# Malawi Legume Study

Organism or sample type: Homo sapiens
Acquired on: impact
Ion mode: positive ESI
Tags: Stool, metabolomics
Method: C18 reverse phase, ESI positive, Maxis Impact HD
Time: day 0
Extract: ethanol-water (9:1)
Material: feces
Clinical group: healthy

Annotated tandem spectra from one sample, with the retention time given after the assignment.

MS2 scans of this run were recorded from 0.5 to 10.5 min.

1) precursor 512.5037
95.0855 4.4 <C7H11+> | 123.1194 2.4 | 242.2505 8.7 | 243.2537 3.3 | 252.2703 15.8 <C17H34N+> | 270.2794 28.9 <C17H36NO+> | 271.2832 3.0 | 284.2923 3.9 | 288.2927 6.9 | 494.4388 2.9 | 494.4944 68.9 <C32H64NO2+> | 495.4981 33.3 | 496.5031 4.6 | 512.5046 100.0 <precursor>
Result: Likely formula C32H65NO3 ([M+H]+, ion C32H66NO3+). Class: Sphingolipids. It comes off at 9.3 min.

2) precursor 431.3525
151.0760 62.0 <C9H11O2+> | 152.0797 13.9 | 177.0912 7.2 <C11H13O2+> | 191.1034 5.4 | 193.1100 7.3 | 203.1091 5.6 | 217.1179 5.9 | 221.1202 11.9 | 311.3002 5.4 | 317.2003 7.2 | 409.2834 5.8 | 413.3473 11.5 | 429.3029 6.7 | 431.3523 100.0 <precursor>
Result: Ion formula C28H47O3+; adduct and structure open. It comes off at 6.6 min.

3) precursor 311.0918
107.0499 11.4 <C7H7O+> | 219.0799 13.3 <C16H11O+> | 221.0948 9.7 <C16H13O+> | 237.0910 10.8 <C16H13O2+> | 247.0762 100.0 <C17H11O2+> | 248.0834 10.9 | 249.0935 12.4 | 265.0869 40.3 <C17H13O3+> | 266.0958 5.9 | 267.1013 17.7 <C17H15O3+> | 275.0718 14.6 <C18H11O3+> | 291.1709 7.1 | 293.0814 19.3 <C18H13O4+> | 311.0923 77.3 <precursor>
Result: Likely formula C18H14O5 ([M+H]+, ion C18H15O5+). It comes off at 2.9 min.

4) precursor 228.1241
111.0814 3.6 | 122.0604 11.3 <C7H8NO+> | 123.0663 4.4 | 136.0747 11.4 <C8H10NO+> | 154.0840 3.7 | 164.0712 8.9 <C9H10NO2+> | 165.0528 6.0 | 182.0818 100.0 <C9H12NO3+> | 183.0611 4.2 | 183.0887 13.6 | 184.0990 3.7 | 210.1118 5.1 <C11H16NO3+> | 228.1245 52.3 <precursor>
Result: Likely formula C11H17NO4 ([M+H]+, ion C11H18NO4+). It comes off at 2.2 min.

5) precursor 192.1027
82.0735 5.2 | 128.0505 7.2 <C9H6N+> | 133.0638 6.0 <C9H9O+> | 134.0517 4.6 | 146.0595 34.8 <C9H8NO+> | 147.0674 4.6 | 150.0939 5.0 | 152.9554 4.6 | 174.0981 5.0 | 175.0573 4.2 | 192.1030 100.0 <precursor>
Result: Ion formula C11H14NO2+; adduct and structure open. It comes off at 2.1 min.

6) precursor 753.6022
121.1019 3.4 | 135.1175 5.4 <C10H15+> | 149.1323 7.3 <C11H17+> | 163.1477 6.1 <C12H19+> | 177.1626 5.8 <C13H21+> | 181.1225 4.3 <C11H17O2+> | 195.1375 5.3 <C12H19O2+> | 209.1540 4.1 <C13H21O2+> | 245.2245 4.3 | 263.2008 3.8 | 323.2747 7.4 <C24H35+> | 341.2832 10.5 <C24H37O+> | 359.2948 100.0 <C24H39O2+> | 360.2985 30.3
Result: Ion formula C48H81O6+; adduct and structure open. Class: Steroids and steroid derivatives. It comes off at 6.1 min.

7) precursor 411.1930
145.0265 28.1 | 146.0376 8.9 | 147.0466 27.4 | 147.0914 5.7 <C9H11N2+> | 148.0988 6.0 | 149.0641 8.4 | 177.0559 100.0 <C10H9O3+> | 178.0594 11.0 | 235.1440 50.7 <C13H19N2O2+> | 259.0706 7.5 <C13H11N2O4+> | 265.1567 18.9 | 266.1560 13.5 <C18H20NO+> | 282.1408 5.9 | 411.1939 31.6 <precursor>
Result: Likely formula C23H26N2O5 ([M+H]+, ion C23H27N2O5+). It comes off at 3.4 min.
Chance of each structure for C23H26N2O5 [M+H]+: COc1cc(C=CC(=O)NCCCCNC(=O)C=Cc2ccc(O)cc2)ccc1O, p=38% | COc1ccc(C=CC(=O)NCCCCNC(=O)C=Cc2cccc(O)c2)cc1O, p=8% | Coumaroyl feruloylputrescine, COc1cc(C=CC(=O)N(CCCCN)C(=O)C=Cc2ccc(O)cc2)ccc1O, p=5% | something else, p=49%

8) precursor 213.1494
125.0620 3.2 | 133.1013 9.9 | 135.1176 100.0 <C10H15+> | 136.1211 8.9 | 139.0768 3.7 | 149.1331 5.5 | 177.1278 15.2 <C12H17O+> | 195.1382 50.3 <C12H19O2+> | 196.1414 3.5 | 213.1469 13.7 <precursor>
Result: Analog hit: gamma-Decalactone | CCCCCCC1CCC(=O)O1 | [M+H]+ | delta +42.0106 | +C2H2O. Ion C12H21O3+, neutral C12H20O3. The scaffold is a hypothesis. It comes off at 2.5 min.

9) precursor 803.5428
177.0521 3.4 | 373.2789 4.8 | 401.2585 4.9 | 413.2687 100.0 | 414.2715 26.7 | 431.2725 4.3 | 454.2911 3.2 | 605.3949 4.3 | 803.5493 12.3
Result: Ion formula C48H76NaO8+; adduct and structure open. It comes off at 5.0 min.

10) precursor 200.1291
83.0871 20.6 | 98.0978 8.7 | 106.9937 6.3 | 123.1087 5.2 | 126.0566 4.8 | 126.0925 100.0 <C7H12NO+> | 132.0544 5.2 | 154.1073 5.0 | 155.0308 5.0 | 176.0748 7.0 | 183.0756 9.3 | 184.0271 5.9 | 190.0397 6.7 | 200.1295 84.4 <precursor>
Result: Likely formula C10H17NO3 ([M+H]+, ion C10H18NO3+). It comes off at 3.2 min.
Chance of each structure for C10H17NO3 [M+H]+: ethyl 2-(2-oxopyrrolidin-1-yl)butanoate, CCOC(=O)C(CC)N1CCCC1=O, p=31% | something else, p=69%

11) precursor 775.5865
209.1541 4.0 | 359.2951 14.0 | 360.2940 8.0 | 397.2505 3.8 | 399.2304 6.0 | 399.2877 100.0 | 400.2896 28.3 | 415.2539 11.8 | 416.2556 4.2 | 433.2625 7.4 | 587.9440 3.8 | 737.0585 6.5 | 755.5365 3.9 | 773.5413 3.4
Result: Ion formula C48H80NaO6+; adduct and structure open. Class: Steroids and steroid derivatives. It comes off at 6.2 min.

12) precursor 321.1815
83.0861 14.2 <C6H11+> | 108.0813 19.3 <C7H10N+> | 126.0921 36.0 <C7H12NO+> | 136.0765 28.6 <C8H10NO+> | 150.0917 42.5 <C9H12NO+> | 168.1026 99.9 <C9H14NO2+> | 169.1060 11.1 | 178.0869 43.6 <C10H12NO2+> | 196.0979 46.1 <C10H14NO3+> | 275.1766 34.1 <C16H23N2O2+> | 293.1877 41.3 <C16H25N2O3+> | 303.1704 82.1 <C17H23N2O3+> | 304.1753 19.2 | 321.1808 100.0 <precursor>
Result: Ion formula C17H25N2O4+; adduct and structure open. It comes off at 3.4 min.

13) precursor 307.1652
122.0608 11.5 <C7H8NO+> | 126.0954 5.8 | 138.0937 6.0 | 140.1080 8.7 <C8H14NO+> | 150.0558 32.9 <C8H8NO2+> | 152.0680 13.8 | 164.0706 7.3 <C9H10NO2+> | 174.0909 5.6 <C11H12NO+> | 230.1198 8.0 | 244.1342 10.6 <C15H18NO2+> | 272.1260 18.1 | 289.1561 100.0 <C16H21N2O3+> | 290.1509 18.2 | 307.1647 69.4 <precursor>
Result: Ion formula C16H23N2O4+; adduct and structure open. It comes off at 3.2 min.

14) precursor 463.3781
121.0971 11.5 | 165.0919 71.7 <C10H13O2+> | 166.0938 9.2 | 177.0898 19.3 <C11H13O2+> | 189.0015 9.5 | 191.1046 10.4 | 205.1220 17.7 <C13H17O2+> | 211.1488 12.6 <C16H19+> | 231.1983 8.7 | 294.3172 12.6 | 418.2475 9.0 | 427.3189 11.5 | 427.3593 100.0 <C29H47O2+> | 428.3625 28.0
Result: Ion formula C29H51O4+; adduct and structure open. It comes off at 7.3 min.
Chance of each structure for C29H50O4 [M+H]+: Alpha-Tocospiro A, CC(=O)C1(O)C(C)=C(C)C(=O)C12CCC(C)(CCCC(C)CCCC(C)CCCC(C)C)O2, p=10% | CC1=C(C)C(=O)C(CCC(C)(O)CCCC(C)CCCC(C)CCCC(C)(C)O)=C(C)C1=O, p=4% | something else, p=86%

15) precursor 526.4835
83.0851 9.9 <C6H11+> | 190.9012 48.4 | 192.9005 11.0 | 208.2076 10.6 <C14H26N+> | 208.9152 19.6 | 224.2387 33.5 <C15H30N+> | 236.2367 95.7 <C16H30N+> | 237.2437 11.4 | 254.2465 9.5 <C16H32NO+> | 490.4647 25.1 <C32H60NO2+> | 508.4731 100.0 <C32H62NO3+> | 509.4764 39.7 | 510.4796 10.6 | 514.4410 12.7
Result: Ion formula C32H64NO4+; adduct and structure open. It comes off at 8.9 min.

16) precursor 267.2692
81.0695 8.6 <C6H9+> | 83.0850 20.4 <C6H11+> | 85.1035 38.6 | 95.0649 10.2 | 95.0861 100.0 <C7H11+> | 97.1009 31.5 <C7H13+> | 99.1141 5.9 | 109.1010 23.8 <C8H13+> | 113.1316 21.6 <C8H17+> | 123.1193 5.6 | 127.1480 7.4 <C9H19+> | 157.0215 6.2 | 233.1609 7.7 | 249.2574 15.1 <C18H33+>
Result: Ion formula C18H35O+; adduct and structure open. It comes off at 8.0 min.
Chance of each structure for C18H36O2 [M+H-H2O]+: stearic acid, CCCCCCCCCCCCCCCCCC(=O)O, p=10% | something else, p=90%

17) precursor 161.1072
102.9451 18.6 | 115.9698 5.8 | 118.0707 6.4 | 131.9749 7.3 | 137.0359 8.8 | 139.9818 4.9 | 140.9837 8.2 | 143.0759 5.8 | 144.0406 7.0 | 144.0818 100.0 <C10H10N+> | 145.0808 7.0
Result: Likely formula C10H12N2 ([M+H]+, ion C10H13N2+). Class: Indoles and derivatives. It comes off at 1.2 min.
Chance of each structure for C10H12N2 [M+H]+: Tryptamine, NCCc1c[nH]c2ccccc12, p=35% | Anatabine, C1=CCC(c2cccnc2)NC1, p=5% | something else, p=60%

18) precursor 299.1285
107.0446 12.4 | 133.0638 47.3 <C9H9O+> | 145.0679 11.9 | 159.0763 11.4 | 179.0707 33.2 <C10H11O3+> | 180.0709 10.6 | 184.0788 9.1 | 187.0718 17.7 | 205.0864 19.5 <C12H13O3+> | 239.1053 25.1 <C16H15O2+> | 256.0586 10.4 | 263.0844 20.0 | 281.1158 100.0 <C18H17O3+> | 283.1311 13.9
Result: Ion formula C18H19O4+; adduct and structure open. It comes off at 3.0 min.
Chance of each structure for C18H18O4 [M+H]+: Enterolactone, O=C1OCC(Cc2cccc(O)c2)C1Cc1cccc(O)c1, p=26% | 5',5''-Didemethoxypinoresinol, Oc1ccc(C2OCC3C(c4ccc(O)cc4)OCC23)cc1, p=5% | something else, p=69%

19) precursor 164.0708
84.9537 8.4 | 93.0699 6.8 <C7H9+> | 108.0757 7.7 | 136.0763 98.4 <C8H10NO+> | 137.0803 12.7 | 140.0710 6.8 | 140.9819 7.4 | 141.9774 6.2 | 144.0754 6.8 | 151.0538 9.9 | 160.0243 5.9 | 164.0697 100.0 <precursor>
Result: Ion formula C9H10NO2+; adduct and structure open. Another ion of the same compound would help confirm this. It comes off at 2.9 min.
